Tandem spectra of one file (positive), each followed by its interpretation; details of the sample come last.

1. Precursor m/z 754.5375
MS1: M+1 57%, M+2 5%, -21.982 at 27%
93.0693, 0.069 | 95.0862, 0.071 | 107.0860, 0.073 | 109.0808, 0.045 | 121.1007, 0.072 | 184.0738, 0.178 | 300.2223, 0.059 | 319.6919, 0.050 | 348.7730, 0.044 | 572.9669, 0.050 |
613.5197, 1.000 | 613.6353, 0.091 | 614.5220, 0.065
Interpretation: The ion is C42H77NO8P+. tR 11.7 min. Collision energy 30.
Peak formulas, by exact mass: 613.5197: C40H69O4+ | 184.0738: C5H15NO4P+ | 121.1007: C9H13+ | 107.0860: C8H11+ | 95.0862: C7H11+ | 93.0693: C7H9+

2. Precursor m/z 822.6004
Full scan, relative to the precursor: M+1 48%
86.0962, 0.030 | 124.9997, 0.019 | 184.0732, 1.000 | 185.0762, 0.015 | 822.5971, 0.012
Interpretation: Ion formula probably C47H85NO8P+. tR 11.7 min. Collision energy 30.
Peak formulas, by exact mass: 822.5971: precursor | 184.0732: C5H15NO4P+

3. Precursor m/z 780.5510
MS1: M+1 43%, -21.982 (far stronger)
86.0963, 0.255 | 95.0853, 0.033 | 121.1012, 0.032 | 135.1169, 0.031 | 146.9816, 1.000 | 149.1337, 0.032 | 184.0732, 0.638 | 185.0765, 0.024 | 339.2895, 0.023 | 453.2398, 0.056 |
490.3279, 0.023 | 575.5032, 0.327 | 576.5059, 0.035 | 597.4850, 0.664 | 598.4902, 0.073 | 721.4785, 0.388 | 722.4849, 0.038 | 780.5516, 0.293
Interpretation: Likely formula C42H80NO8P ([M+Na]+, ion C42H80NNaO8P+). Class: Glycerophospholipids. tR 11.7 min. Collision energy 30.
Peak formulas, by exact mass: 780.5516: precursor | 721.4785: C39H71NaO8P+ (loss of C3H9N) | 575.5032: C37H67O4+ | 146.9816: C2H5NaO4P+ | 86.0963: C5H12N+

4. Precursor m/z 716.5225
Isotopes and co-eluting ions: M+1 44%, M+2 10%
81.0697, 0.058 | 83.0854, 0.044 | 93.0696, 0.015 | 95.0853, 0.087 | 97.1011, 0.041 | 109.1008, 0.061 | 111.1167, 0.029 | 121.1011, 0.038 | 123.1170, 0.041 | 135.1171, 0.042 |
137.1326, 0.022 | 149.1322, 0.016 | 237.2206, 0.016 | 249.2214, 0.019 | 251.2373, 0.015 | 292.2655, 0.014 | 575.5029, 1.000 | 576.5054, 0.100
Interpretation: Level 3: PE 34:2 | C39H74NO8P | [M+H]+. tR 11.7 min. Collision energy 30.
Peak formulas, by exact mass: 575.5029: C37H67O4+ | 135.1171: C10H15+ | 123.1170: C9H15+ | 109.1008: C8H13+ | 97.1011: C7H13+ | 95.0853: C7H11+ | 83.0854: C6H11+ | 81.0697: C6H9+

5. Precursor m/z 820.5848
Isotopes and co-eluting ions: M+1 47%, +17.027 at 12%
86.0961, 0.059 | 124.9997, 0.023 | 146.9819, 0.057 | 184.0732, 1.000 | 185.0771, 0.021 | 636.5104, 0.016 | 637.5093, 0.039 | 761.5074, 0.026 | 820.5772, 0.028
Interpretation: Likely formula C47H82NO8P ([M+H]+, ion C47H83NO8P+). tR 11.7 min. Collision energy 30.
Peak formulas, by exact mass: 820.5772: precursor | 184.0732: C5H15NO4P+ | 86.0961: C5H12N+

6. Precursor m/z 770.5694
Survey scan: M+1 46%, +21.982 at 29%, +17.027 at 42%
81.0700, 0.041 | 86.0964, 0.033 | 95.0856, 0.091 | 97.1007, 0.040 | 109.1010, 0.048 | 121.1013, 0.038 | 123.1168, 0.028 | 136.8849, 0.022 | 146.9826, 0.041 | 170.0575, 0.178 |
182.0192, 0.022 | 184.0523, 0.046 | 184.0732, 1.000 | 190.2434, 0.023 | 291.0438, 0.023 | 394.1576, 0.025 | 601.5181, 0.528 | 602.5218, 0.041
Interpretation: [M+H]+ of PE 38:3, C43H80NO8P. tR 11.7 min. Collision energy 30.
Peak formulas, by exact mass: 601.5181: C39H69O4+ | 184.0732: C5H15NO4P+ | 170.0575: C4H13NO4P+ | 109.1010: C8H13+ | 95.0856: C7H11+ | 81.0700: C6H9+

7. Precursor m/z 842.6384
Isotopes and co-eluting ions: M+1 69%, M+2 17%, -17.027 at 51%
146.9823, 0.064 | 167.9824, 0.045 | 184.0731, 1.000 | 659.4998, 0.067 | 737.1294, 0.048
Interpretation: Not annotated. tR 11.7 min. Collision energy 30.

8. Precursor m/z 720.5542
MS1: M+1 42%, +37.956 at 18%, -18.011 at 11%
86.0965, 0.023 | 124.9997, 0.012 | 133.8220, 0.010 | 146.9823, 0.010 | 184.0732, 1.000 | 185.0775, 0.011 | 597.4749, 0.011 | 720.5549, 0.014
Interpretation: Fragments are those of a phosphatidylcholine. Mass fits PC 31:0, C39H78NO8P, as [M+H]+. tR 11.7 min. Collision energy 30.
Peak formulas, by exact mass: 720.5549: precursor | 184.0732: C5H15NO4P+

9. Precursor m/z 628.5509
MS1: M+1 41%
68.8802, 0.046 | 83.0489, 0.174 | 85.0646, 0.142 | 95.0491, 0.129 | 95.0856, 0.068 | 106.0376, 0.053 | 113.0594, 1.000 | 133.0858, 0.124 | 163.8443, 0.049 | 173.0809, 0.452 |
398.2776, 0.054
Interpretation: Likely formula C37H70O6 ([M+NH4]+, ion C37H74NO6+). tR 11.7 min. Collision energy 30.
Peak formulas, by exact mass: 173.0809: C8H13O4+ | 113.0594: C6H9O2+ | 95.0856: C7H11+ | 95.0491: C6H7O+ | 85.0646: C5H9O+ | 83.0489: C5H7O+

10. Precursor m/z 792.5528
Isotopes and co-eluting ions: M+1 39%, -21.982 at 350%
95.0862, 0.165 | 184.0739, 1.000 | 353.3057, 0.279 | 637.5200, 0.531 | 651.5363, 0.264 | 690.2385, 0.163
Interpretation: The ion is C43H80NNaO8P+. Another ion of the same compound would help confirm this. tR 11.7 min. Collision energy 30.
Peak formulas, by exact mass: 637.5200: C38H72NO4P+• | 353.3057: C23H40NNa+• | 95.0862: C7H11+

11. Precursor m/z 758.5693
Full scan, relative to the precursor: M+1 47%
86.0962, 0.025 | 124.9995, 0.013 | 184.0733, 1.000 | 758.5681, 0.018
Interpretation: [M+H]+ of PC 34:2, C42H80NO8P. tR 11.7 min. Collision energy 30.
Peak formulas, by exact mass: 758.5681: precursor | 184.0733: C5H15NO4P+

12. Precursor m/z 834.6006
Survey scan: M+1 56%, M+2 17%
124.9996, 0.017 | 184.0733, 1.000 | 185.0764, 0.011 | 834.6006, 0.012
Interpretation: [M+H]+ of PC 40:6, C48H84NO8P. tR 11.7 min. Collision energy 30.
Peak formulas, by exact mass: 834.6006: precursor | 184.0733: C5H15NO4P+

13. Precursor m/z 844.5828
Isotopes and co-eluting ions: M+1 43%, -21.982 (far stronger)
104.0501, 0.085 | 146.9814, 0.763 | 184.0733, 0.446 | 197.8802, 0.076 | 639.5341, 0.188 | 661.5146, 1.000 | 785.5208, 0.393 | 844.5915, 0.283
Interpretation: Likely formula C47H84NO8P ([M+Na]+, ion C47H84NNaO8P+). tR 11.7 min. Collision energy 30.
Peak formulas, by exact mass: 639.5341: C42H71O4+ | 146.9814: C2H5NaO4P+ | 104.0501: C7H6N+

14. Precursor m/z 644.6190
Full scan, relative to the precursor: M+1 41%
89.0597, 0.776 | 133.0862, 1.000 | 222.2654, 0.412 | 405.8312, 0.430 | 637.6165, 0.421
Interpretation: Unknown. tR 11.7 min. Collision energy 30.

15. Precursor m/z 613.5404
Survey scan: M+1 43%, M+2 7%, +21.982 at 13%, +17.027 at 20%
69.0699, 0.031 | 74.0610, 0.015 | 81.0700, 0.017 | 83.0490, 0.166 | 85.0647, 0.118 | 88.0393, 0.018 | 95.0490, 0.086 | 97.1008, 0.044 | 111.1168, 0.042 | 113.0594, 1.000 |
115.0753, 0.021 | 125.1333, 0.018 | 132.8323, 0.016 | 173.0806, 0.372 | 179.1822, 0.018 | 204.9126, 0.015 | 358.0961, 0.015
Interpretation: Likely formula C37H72O6 ([M+H]+, ion C37H73O6+). tR 11.7 min. Collision energy 30.
Chance of each structure for C37H72O6 [M+H]+: 0.10 CC(=O)OC1CC(O)C(OC(C)CCCCCCCCCCCCCCCCCCCCCCCCCC(C)O)OC1C (in silico) | 0.90 other
Peak formulas, by exact mass: 173.0806: C8H13O4+ | 113.0594: C6H9O2+ | 111.1168: C8H15+ | 97.1008: C7H13+ | 95.0490: C6H7O+ | 85.0647: C5H9O+ | 83.0490: C5H7O+

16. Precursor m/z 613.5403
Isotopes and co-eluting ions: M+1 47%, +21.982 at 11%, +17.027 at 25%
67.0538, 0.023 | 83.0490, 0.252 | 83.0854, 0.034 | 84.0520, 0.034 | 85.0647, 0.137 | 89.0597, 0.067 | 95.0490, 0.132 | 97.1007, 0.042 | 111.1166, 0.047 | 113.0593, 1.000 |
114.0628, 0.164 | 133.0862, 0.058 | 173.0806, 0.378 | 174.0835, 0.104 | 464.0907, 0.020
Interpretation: Likely formula C37H72O6 ([M+H]+, ion C37H73O6+). tR 11.7 min. Collision energy 30.
Chance of each structure for C37H72O6 [M+H]+: 0.10 CC(=O)OC1CC(O)C(OC(C)CCCCCCCCCCCCCCCCCCCCCCCCCC(C)O)OC1C (in silico) | 0.90 other
Peak formulas, by exact mass: 173.0806: C8H13O4+ | 113.0593: C6H9O2+ | 111.1166: C8H15+ | 97.1007: C7H13+ | 95.0490: C6H7O+ | 85.0647: C5H9O+ | 83.0490: C5H7O+

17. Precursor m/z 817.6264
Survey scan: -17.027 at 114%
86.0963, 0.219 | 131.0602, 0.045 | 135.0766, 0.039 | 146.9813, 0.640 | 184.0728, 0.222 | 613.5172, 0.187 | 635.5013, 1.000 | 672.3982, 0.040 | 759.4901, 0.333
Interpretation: No confident match or formula. tR 11.7 min. Collision energy 30.

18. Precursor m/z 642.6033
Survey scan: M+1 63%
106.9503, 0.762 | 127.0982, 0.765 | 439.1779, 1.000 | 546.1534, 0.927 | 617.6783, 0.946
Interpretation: No annotation. tR 11.7 min. Collision energy 30.

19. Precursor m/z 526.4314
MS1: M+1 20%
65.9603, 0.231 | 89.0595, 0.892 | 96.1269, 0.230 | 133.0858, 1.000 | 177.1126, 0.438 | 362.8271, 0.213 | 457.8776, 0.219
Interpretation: Likely formula C27H56O8 ([M+NH4]+, ion C27H60NO8+). tR 11.7 min. Collision energy 30.
Chance of each structure for C27H56O8 [M+NH4]+: 0.19 CCCCCCCCCCCCCOCCOCCOCCOCCOCCOCCOCCO | 0.10 CCCCCCCCCCCC(C)OCCOCCOCCOCCOCCOCCOCCO (in silico) | 0.71 other

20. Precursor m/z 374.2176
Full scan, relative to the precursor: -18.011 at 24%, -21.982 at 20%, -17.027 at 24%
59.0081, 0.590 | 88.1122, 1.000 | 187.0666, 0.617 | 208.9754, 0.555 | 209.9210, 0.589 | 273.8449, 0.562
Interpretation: No confident match or formula. tR 11.7 min. Collision energy 30.

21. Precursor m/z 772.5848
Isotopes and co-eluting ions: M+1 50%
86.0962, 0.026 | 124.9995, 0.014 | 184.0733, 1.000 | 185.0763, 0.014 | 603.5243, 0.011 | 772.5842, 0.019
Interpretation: The ion is C43H83NO8P+. Class: Glycerophospholipids. tR 11.8 min. Collision energy 30.
Peak formulas, by exact mass: 772.5842: precursor | 184.0733: C5H15NO4P+

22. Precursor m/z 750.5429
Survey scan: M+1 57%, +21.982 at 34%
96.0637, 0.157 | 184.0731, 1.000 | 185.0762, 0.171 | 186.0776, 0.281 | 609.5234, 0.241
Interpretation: The ion is C43H77NO7P+. tR 11.8 min. Collision energy 30.
Peak formulas, by exact mass: 609.5234: C41H69O3+ | 184.0731: C5H15NO4P+

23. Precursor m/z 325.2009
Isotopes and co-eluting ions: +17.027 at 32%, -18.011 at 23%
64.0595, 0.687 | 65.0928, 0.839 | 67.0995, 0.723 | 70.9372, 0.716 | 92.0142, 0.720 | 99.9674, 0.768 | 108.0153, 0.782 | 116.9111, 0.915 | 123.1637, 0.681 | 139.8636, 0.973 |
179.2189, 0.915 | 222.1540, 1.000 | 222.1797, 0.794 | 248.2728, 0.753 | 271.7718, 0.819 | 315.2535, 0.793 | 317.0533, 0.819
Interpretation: Unassigned. tR 11.8 min. Collision energy 30.

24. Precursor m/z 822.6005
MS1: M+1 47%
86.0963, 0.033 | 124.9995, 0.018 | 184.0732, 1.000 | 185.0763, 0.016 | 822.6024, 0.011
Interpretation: Ion formula probably C47H85NO8P+. tR 11.8 min. Collision energy 30.
Peak formulas, by exact mass: 822.6024: precursor | 184.0732: C5H15NO4P+

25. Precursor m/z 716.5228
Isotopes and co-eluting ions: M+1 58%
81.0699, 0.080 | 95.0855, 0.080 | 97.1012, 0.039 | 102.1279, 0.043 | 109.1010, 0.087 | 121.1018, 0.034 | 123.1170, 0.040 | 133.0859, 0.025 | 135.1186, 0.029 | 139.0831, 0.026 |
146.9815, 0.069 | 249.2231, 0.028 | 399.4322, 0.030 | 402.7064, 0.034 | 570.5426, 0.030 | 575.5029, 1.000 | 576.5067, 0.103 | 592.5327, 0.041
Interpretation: The ion is C39H75NO8P+. tR 11.8 min. Collision energy 30.
Peak formulas, by exact mass: 575.5029: C37H67O4+ | 109.1010: C8H13+ | 102.1279: C6H16N+ | 95.0855: C7H11+ | 81.0699: C6H9+

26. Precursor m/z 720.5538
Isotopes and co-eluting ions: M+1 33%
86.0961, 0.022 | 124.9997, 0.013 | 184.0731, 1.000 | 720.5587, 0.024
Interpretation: The ion is C39H79NO8P+. tR 11.8 min. Collision energy 30.
Peak formulas, by exact mass: 720.5587: precursor | 184.0731: C5H15NO4P+

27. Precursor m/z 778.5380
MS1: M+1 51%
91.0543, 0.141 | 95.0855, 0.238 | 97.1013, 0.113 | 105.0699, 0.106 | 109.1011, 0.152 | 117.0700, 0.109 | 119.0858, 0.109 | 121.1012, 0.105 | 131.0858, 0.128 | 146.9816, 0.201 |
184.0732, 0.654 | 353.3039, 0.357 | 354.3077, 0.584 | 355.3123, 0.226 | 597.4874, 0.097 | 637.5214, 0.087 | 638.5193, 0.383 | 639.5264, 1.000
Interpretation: The ion is C44H77NO8P+. tR 11.8 min. Collision energy 30.
Peak formulas, by exact mass: 597.4874: C39H65O4+ | 353.3039: C22H41O3+ | 184.0732: C5H15NO4P+ | 131.0858: C10H11+ | 121.1012: C9H13+ | 119.0858: C9H11+ | 117.0700: C9H9+ | 109.1011: C8H13+ | 105.0699: C8H9+ | 97.1013: C7H13+ | 95.0855: C7H11+ | 91.0543: C7H7+

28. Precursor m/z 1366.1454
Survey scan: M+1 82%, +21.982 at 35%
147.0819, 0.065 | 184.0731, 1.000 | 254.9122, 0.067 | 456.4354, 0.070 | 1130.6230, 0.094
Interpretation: Unknown. tR 11.8 min. Collision energy 30.

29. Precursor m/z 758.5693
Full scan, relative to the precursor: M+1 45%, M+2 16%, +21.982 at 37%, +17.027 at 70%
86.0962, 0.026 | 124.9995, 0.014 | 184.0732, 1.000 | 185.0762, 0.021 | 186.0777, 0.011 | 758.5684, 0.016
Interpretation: phosphatidylcholine; PC 34:2; C42H80NO8P; [M+H]+. tR 11.8 min. Collision energy 30.
Peak formulas, by exact mass: 758.5684: precursor | 184.0732: C5H15NO4P+

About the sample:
Organism: Caenorhabditis elegans
Acquired on: Thermo Orbitrap ID-X Tribrid
Sample: time: day 1 adult; material: whole worms (day 1 adults); medium: NGM plates with OP50, 51 mM NaCl; method: positive mode lipidomics, C18; genotype: wild type; chromatography: Reversed phase; Thermo Accucore Vanquish C18+ UHPLC (100 x 2.1mm, 1.5um)
Title: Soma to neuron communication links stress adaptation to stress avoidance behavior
